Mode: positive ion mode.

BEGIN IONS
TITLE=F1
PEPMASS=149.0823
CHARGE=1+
80.0493 9 C5H6N+
81.0446 28 C4H5N2+
88.8937 5
107.0600 9 C6H7N2+
122.0711 24 C6H8N3+
128.0601 6
132.8423 6
149.0817 100 C7H9N4+ precursor
END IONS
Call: Ion formula C7H9N4+; adduct and structure open. Estimated probability 1.00. Eluted at 4.7 min.

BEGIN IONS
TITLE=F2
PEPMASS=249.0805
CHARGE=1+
60.9049 6
81.0446 100 C4H5N2+
114.8928 9
120.8706 7
122.0709 60 C6H8N3+
128.0162 10 C5H6NOS+
199.0577 7
219.2296 7
END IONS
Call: C11H13N4OS+; most likely C11H13N4OS as [M]+. No structure assigned. Estimated probability 0.90. Eluted at 4.6 min.
Chance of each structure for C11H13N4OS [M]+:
- Cc1ncc(C[n+]2csc(C=O)c2C)c(N)n1 (in silico) 0.21
- other 0.79

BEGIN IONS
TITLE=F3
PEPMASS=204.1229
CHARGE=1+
50.8994 6
60.0598 6
85.0282 100 C4H5O2+
121.9659 23
145.0488 6 C6H9O4+
162.0769 8
204.1221 16 C9H18NO4+ precursor
END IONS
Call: Ion formula C9H18NO4+; adduct and structure open. Estimated probability 0.99. Eluted at 4.4 min.

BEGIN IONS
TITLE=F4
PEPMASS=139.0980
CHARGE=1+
50.9014 4
81.0446 100 C4H5N2+
84.8814 4
121.0396 7
122.0708 30 C6H8N3+
139.0973 31 C6H11N4+ precursor
END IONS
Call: Ion formula C6H11N4+; adduct and structure open. May be an in-source fragment. Estimated probability 1.00. Eluted at 4.7 min.

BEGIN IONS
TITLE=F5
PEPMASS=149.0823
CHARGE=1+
80.0492 7 C5H6N+
81.0446 23 C4H5N2+
87.9871 5
107.0601 8 C6H7N2+
111.0278 5
113.0390 4
122.0708 20 C6H8N3+
149.0817 100 C7H9N4+ precursor
END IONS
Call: Ion formula C7H9N4+; adduct and structure open. Estimated probability 1.00. Eluted at 4.5 min.

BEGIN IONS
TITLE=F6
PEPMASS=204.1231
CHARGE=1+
58.8920 7
85.0282 100 C4H5O2+
89.8893 7
98.9595 6
100.8939 6
121.9657 17
130.0096 6
153.1917 6
162.0768 17
204.1221 15 C9H18NO4+ precursor
END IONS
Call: Ion formula C9H18NO4+; adduct and structure open. Estimated probability 1.00. Eluted at 4.5 min.

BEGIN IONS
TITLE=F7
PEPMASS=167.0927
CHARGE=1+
81.0446 100 C4H5N2+
115.9279 4
121.0160 4
122.0709 42 C6H8N3+
139.0975 42 C6H11N4+
153.0693 4
167.0922 50 C7H11N4O+ precursor
END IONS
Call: C7H11N4O+; most likely C7H10N4O as [M+H]+. No structure assigned. Estimated probability 0.96. Eluted at 4.5 min.
Chance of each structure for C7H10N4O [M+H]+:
- 4-amino-5-formamidomethyl-2-methylpyrimidine, Cc1ncc(CNC=O)c(N)n1 0.37
- other 0.63

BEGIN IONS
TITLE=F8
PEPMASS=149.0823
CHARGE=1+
72.9506 4
80.0493 10 C5H6N+
81.0444 18 C4H5N2+
99.9842 5
107.0599 15 C6H7N2+
122.0707 17 C6H8N3+
149.0816 100 C7H9N4+ precursor
END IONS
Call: Ion formula C7H9N4+; adduct and structure open. Estimated probability 1.00. Eluted at 4.6 min.

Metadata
Instrument: Thermo Fusion
Method: positive ion mode
Material: metabolite standards
Run type: standard
Title: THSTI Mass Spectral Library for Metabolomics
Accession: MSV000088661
